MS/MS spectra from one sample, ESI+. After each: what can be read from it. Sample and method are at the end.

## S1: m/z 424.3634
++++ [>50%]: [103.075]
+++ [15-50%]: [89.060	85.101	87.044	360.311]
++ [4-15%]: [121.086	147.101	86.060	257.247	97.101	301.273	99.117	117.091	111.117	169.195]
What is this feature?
Likely formula C22H46O6 ([M+NH4]+, ion C22H50NO6+). Likely class: Organooxygen compounds. Confidence 0.98. Observed at 11.3 min.
Assigned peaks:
360.311: C20H42NO4+
169.195: C12H25+
147.101: C7H15O3+
117.091: C6H13O2+
111.117: C8H15+
103.075: C5H11O2+
99.117: C7H15+
97.101: C7H13+
87.044: C4H7O2+
85.101: C6H13+

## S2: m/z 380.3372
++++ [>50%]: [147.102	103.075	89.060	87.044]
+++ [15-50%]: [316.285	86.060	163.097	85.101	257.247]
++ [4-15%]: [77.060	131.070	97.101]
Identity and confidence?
The ion is C20H46NO5+. Likely class: Organooxygen compounds. Confidence 0.98. Observed at 11.4 min.
Assigned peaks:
316.285: C18H38NO3+
163.097: C7H15O4+
147.102: C7H15O3+
131.070: C6H11O3+
103.075: C5H11O2+
97.101: C7H13+
87.044: C4H7O2+
85.101: C6H13+
77.060: C3H9O2+

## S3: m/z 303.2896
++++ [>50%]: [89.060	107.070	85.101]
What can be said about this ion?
The ion is C18H39O3+. Confidence 1.00. Observed at 11.4 min.
Assigned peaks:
107.070: C4H11O3+
85.101: C6H13+

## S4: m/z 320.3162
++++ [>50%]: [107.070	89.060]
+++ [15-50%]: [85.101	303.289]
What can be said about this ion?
Likely formula C18H38O3 ([M+NH4]+, ion C18H42NO3+). Confidence 0.94. Observed at 11.4 min.
Assigned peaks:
303.289: C18H39O3+
107.070: C4H11O3+
85.101: C6H13+
Structure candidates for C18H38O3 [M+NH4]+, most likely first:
2-(2-tetradecoxyethoxy)ethanol, CCCCCCCCCCCCCCOCCOCCO: 0.25
CC(C)CCCCCCCCCCCOCCOCCO (in silico): 0.04
not listed: 0.71

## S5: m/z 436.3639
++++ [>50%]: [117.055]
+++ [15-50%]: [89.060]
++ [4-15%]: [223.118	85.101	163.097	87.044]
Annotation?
Likely formula C23H46O6 ([M+NH4]+, ion C23H50NO6+). Confidence 0.98. Observed at 11.6 min.
Assigned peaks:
223.118: C9H19O6+
163.097: C7H15O4+
117.055: C5H9O3+
87.044: C4H7O2+
85.101: C6H13+
Structure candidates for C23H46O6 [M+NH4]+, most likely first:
CCCCCCCCCCCCCCOCCOCCOCCOCC(=O)OC (in silico): 0.20
not listed: 0.80

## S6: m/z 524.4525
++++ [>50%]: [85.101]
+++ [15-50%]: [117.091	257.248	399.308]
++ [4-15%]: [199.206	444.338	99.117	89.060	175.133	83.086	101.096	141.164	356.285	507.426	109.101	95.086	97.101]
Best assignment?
Likely formula C28H58O7 ([M+NH4]+, ion C28H62NO7+). Likely class: Organooxygen compounds. Confidence 0.94. Observed at 11.7 min.
Assigned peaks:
507.426: C28H59O7+
257.248: C16H33O2+
199.206: C13H27O+
175.133: C9H19O3+
141.164: C10H21+
117.091: C6H13O2+
109.101: C8H13+
101.096: C6H13O+
99.117: C7H15+
97.101: C7H13+
95.086: C7H11+
85.101: C6H13+
83.086: C6H11+
Structure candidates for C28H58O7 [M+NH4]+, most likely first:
CCCCCCCCCCOCC(C)OCC(C)OCC(C)OCC(C)OCC(C)OCC(C)O (in silico): 0.22
not listed: 0.78

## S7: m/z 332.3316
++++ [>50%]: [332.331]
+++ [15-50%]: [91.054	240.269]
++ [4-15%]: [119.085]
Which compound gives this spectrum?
The ion is C23H42N+. Likely class: Benzene and substituted derivatives. Confidence 1.00. Observed at 11.7 min.
Assigned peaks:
332.331: precursor
240.269: C16H34N+
119.085: C9H11+
91.054: C7H7+

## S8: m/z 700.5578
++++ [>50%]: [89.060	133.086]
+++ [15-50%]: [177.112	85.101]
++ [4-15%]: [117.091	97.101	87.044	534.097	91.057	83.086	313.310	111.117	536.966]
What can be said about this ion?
Likely formula C36H74O11 ([M+NH4]+, ion C36H78NO11+). Likely class: Organooxygen compounds. Confidence 0.94. Observed at 11.8 min.
Assigned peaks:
313.310: C20H41O2+
177.112: C8H17O4+
117.091: C6H13O2+
111.117: C8H15+
97.101: C7H13+
89.060: C4H9O2+
87.044: C4H7O2+
85.101: C6H13+
83.086: C6H11+
Structure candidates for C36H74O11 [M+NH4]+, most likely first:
CCCCCCCCCCCCCCCCOCCOCCOCCOCCOCCOCCOCCOCCOCCOCCO: 0.50
not listed: 0.50

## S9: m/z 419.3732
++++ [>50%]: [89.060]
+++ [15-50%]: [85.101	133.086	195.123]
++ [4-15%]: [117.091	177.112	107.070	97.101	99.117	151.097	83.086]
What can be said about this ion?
The ion is C24H51O5+. Likely class: Organooxygen compounds. Confidence 1.00. Observed at 11.9 min.
Assigned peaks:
195.123: C8H19O5+
151.097: C6H15O4+
117.091: C6H13O2+
107.070: C4H11O3+
99.117: C7H15+
97.101: C7H13+
85.101: C6H13+
83.086: C6H11+

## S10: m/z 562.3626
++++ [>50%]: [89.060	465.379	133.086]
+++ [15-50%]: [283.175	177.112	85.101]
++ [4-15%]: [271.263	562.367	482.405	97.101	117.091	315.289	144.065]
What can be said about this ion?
Likely formula C25H52O10S ([M+NH4]+, ion C25H56NO10S+). Likely class: Organic sulfuric acids and derivatives. Confidence 0.92. Observed at 12.0 min.
Assigned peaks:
562.367: precursor
465.379: C25H53O7+
315.289: C19H39O3+
283.175: C12H27O7+
271.263: C17H35O2+
177.112: C8H17O4+
117.091: C6H13O2+
97.101: C7H13+
89.060: C4H9O2+
85.101: C6H13+
Structure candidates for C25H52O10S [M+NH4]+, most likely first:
CCCCCCCCCCCCCOCCOCCOCCOCCOCCOCCOS(=O)(=O)O: 0.47
not listed: 0.53

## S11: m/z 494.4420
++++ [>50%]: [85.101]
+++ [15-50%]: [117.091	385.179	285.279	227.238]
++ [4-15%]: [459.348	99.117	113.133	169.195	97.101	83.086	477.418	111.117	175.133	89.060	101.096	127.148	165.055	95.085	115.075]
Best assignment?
Likely formula C27H56O6 ([M+NH4]+, ion C27H60NO6+). Likely class: Organooxygen compounds. Confidence 0.96. Observed at 12.2 min.
Assigned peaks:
227.238: C15H31O+
175.133: C9H19O3+
169.195: C12H25+
127.148: C9H19+
117.091: C6H13O2+
115.075: C6H11O2+
113.133: C8H17+
111.117: C8H15+
101.096: C6H13O+
99.117: C7H15+
97.101: C7H13+
95.085: C7H11+
85.101: C6H13+
83.086: C6H11+
Structure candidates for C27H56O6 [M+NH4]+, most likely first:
CCCCCCCCCCCCOCC(C)OCC(C)OCC(C)OCC(C)OCC(C)O (in silico): 0.20
CCCCCCCCCCCCOC(C)COC(C)COC(C)COC(C)COC(C)CO: 0.07
not listed: 0.73

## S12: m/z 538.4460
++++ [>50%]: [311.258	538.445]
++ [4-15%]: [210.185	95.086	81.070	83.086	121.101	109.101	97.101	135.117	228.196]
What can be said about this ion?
Likely formula C32H59NO5 ([M+H]+, ion C32H60NO5+). Confidence 0.77. Observed at 12.2 min.
Assigned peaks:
538.445: precursor
311.258: C19H35O3+
228.196: C13H26NO2+
210.185: C13H24NO+
135.117: C10H15+
109.101: C8H13+
97.101: C7H13+
95.086: C7H11+
83.086: C6H11+
81.070: C6H9+

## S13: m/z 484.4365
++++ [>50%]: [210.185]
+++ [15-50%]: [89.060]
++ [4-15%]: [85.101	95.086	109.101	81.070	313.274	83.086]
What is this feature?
Tentative composition C29H58NO4+. Confidence 0.81. Observed at 12.3 min.
Assigned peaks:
313.274: C19H37O3+
210.185: C13H24NO+
109.101: C8H13+
95.086: C7H11+
85.101: C6H13+
83.086: C6H11+
81.070: C6H9+

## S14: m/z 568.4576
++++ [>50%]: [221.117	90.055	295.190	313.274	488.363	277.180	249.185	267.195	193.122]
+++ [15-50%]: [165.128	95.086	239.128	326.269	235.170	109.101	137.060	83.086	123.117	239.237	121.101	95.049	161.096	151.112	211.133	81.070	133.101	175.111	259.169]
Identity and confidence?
The ion is C33H62NO6+. Confidence 0.99. Observed at 12.4 min.
Assigned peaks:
326.269: C19H36NO3+
313.274: C19H37O3+
295.190: C17H27O4+
277.180: C17H25O3+
267.195: C16H27O3+
259.169: C17H23O2+
249.185: C16H25O2+
239.237: C16H31O+
239.128: C13H19O4+
235.170: C15H23O2+
221.117: C13H17O3+
211.133: C12H19O3+
193.122: C12H17O2+
175.111: C12H15O+
165.128: C11H17O+
161.096: C11H13O+
151.112: C10H15O+
137.060: C8H9O2+
123.117: C9H15+
109.101: C8H13+
95.086: C7H11+
95.049: C6H7O+
83.086: C6H11+
81.070: C6H9+

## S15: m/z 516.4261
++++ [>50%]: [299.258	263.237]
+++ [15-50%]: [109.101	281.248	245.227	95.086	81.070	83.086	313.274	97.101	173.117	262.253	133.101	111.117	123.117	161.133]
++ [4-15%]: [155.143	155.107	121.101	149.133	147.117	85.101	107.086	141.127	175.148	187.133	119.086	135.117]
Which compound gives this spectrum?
The ion is C29H58NO6+. Confidence 0.97. Observed at 12.4 min.
Assigned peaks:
313.274: C19H37O3+
299.258: C18H35O3+
281.248: C18H33O2+
263.237: C18H31O+
262.253: C18H32N+
245.227: C18H29+
187.133: C10H19O3+
175.148: C13H19+
173.117: C9H17O3+
161.133: C12H17+
155.143: C10H19O+
155.107: C9H15O2+
149.133: C11H17+
147.117: C11H15+
141.127: C9H17O+
135.117: C10H15+
123.117: C9H15+
119.086: C9H11+
111.117: C8H15+
109.101: C8H13+
107.086: C8H11+
97.101: C7H13+
95.086: C7H11+
85.101: C6H13+
83.086: C6H11+
81.070: C6H9+

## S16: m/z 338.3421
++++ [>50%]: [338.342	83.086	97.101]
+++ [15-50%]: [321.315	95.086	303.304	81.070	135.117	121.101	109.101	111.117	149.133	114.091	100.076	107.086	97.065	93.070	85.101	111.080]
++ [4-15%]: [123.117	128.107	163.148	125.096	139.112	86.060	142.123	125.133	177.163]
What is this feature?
The ion is C22H44NO+. Likely class: Fatty Acyls. May be an in-source fragment. Confidence 1.00. Observed at 12.5 min.
Assigned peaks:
338.342: precursor
321.315: C22H41O+
303.304: C22H39+
177.163: C13H21+
163.148: C12H19+
149.133: C11H17+
142.123: C8H16NO+
139.112: C9H15O+
135.117: C10H15+
128.107: C7H14NO+
125.133: C9H17+
125.096: C8H13O+
123.117: C9H15+
114.091: C6H12NO+
111.117: C8H15+
111.080: C7H11O+
109.101: C8H13+
107.086: C8H11+
100.076: C5H10NO+
97.101: C7H13+
97.065: C6H9O+
95.086: C7H11+
93.070: C7H9+
86.060: C4H8NO+
85.101: C6H13+
83.086: C6H11+
81.070: C6H9+

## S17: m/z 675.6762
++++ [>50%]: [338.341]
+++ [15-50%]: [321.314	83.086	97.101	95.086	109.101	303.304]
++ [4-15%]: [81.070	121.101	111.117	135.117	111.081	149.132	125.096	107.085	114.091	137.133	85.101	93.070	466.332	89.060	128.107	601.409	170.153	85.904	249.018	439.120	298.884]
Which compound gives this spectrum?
The ion is C44H87N2O2+. Likely class: Fatty Acyls. Confidence 0.99. Observed at 12.5 min.
Assigned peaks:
338.341: C22H44NO+
321.314: C22H41O+
303.304: C22H39+
170.153: C10H20NO+
149.132: C11H17+
137.133: C10H17+
135.117: C10H15+
128.107: C7H14NO+
125.096: C8H13O+
114.091: C6H12NO+
111.117: C8H15+
111.081: C7H11O+
109.101: C8H13+
107.085: C8H11+
97.101: C7H13+
95.086: C7H11+
93.070: C7H9+
85.101: C6H13+
83.086: C6H11+
81.070: C6H9+

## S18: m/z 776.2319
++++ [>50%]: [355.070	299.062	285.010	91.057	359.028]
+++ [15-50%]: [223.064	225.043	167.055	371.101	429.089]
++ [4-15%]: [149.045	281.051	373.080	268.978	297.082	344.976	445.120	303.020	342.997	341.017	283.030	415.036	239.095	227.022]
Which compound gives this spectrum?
Not annotated. Observed at 12.6 min.

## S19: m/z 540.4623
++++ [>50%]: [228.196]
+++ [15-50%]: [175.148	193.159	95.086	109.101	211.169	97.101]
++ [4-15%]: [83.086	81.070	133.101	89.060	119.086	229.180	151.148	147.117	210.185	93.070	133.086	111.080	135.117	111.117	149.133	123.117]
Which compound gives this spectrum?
Tentative composition C32H62NO5+. Confidence 0.76. Observed at 12.7 min.
Assigned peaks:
229.180: C13H25O3+
228.196: C13H26NO2+
211.169: C13H23O2+
210.185: C13H24NO+
193.159: C13H21O+
175.148: C13H19+
151.148: C11H19+
149.133: C11H17+
147.117: C11H15+
135.117: C10H15+
123.117: C9H15+
119.086: C9H11+
111.117: C8H15+
111.080: C7H11O+
109.101: C8H13+
97.101: C7H13+
95.086: C7H11+
93.070: C7H9+
83.086: C6H11+
81.070: C6H9+

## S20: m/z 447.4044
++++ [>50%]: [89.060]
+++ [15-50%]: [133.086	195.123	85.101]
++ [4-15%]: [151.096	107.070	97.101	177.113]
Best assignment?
The ion is C26H55O5+. Confidence 0.96. Observed at 12.7 min.
Assigned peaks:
195.123: C8H19O5+
151.096: C6H15O4+
107.070: C4H11O3+
97.101: C7H13+
85.101: C6H13+

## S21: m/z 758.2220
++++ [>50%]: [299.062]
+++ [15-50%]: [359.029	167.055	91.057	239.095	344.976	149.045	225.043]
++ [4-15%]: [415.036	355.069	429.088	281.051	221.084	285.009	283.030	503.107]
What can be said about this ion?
Unknown. Observed at 13.0 min.

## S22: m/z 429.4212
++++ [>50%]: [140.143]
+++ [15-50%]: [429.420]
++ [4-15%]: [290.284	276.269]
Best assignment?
Likely formula C29H52N2 ([M+H]+, ion C29H53N2+). Confidence 0.96. Observed at 13.1 min.
Assigned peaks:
429.420: precursor
290.284: C20H36N+
276.269: C19H34N+
140.143: C9H18N+
Structure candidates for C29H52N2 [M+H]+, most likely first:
CC(C)=CCNCCCCN(CC=C(C)C)CC1C(C)=CCC2C(C)(C)CCCC12C: 0.43
not listed: 0.57

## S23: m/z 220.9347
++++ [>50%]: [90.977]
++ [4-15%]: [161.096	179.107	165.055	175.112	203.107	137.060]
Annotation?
Unknown. Observed at 14.0 min.

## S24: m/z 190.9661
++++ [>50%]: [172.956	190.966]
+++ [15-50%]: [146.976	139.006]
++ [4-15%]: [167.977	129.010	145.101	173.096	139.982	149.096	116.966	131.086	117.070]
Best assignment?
Likely formula C7H4Cl2O2 ([M+H]+, ion C7H5Cl2O2+). Likely class: Benzene and substituted derivatives. Confidence 0.97. Observed at 14.0 min.
Assigned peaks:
190.966: precursor
172.956: C7H3Cl2O+
146.976: C6H5Cl2+
Structure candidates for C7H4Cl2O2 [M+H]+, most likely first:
2,4-Dichlorobenzoic acid, O=C(O)c1ccc(Cl)cc1Cl: 0.38
2,6-dichlorobenzoic acid, O=C(O)c1c(Cl)cccc1Cl: 0.10
2,5-dichlorobenzoic acid, O=C(O)c1cc(Cl)ccc1Cl: 0.09
3,4-dichlorobenzoic acid, O=C(O)c1ccc(Cl)c(Cl)c1: 0.05
2,3-dichlorobenzoic acid, O=C(O)c1cccc(Cl)c1Cl: 0.05
not listed: 0.33

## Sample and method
Source given for the study: environmental samples
MS platform: Q Exactive
Preparation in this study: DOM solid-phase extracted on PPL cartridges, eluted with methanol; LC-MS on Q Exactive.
Setting: water depth 18 m
Extract: PPL solid-phase extraction, methanol
Material: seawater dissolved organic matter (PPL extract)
Study: DOM - Patagonia Fjord
Keywords: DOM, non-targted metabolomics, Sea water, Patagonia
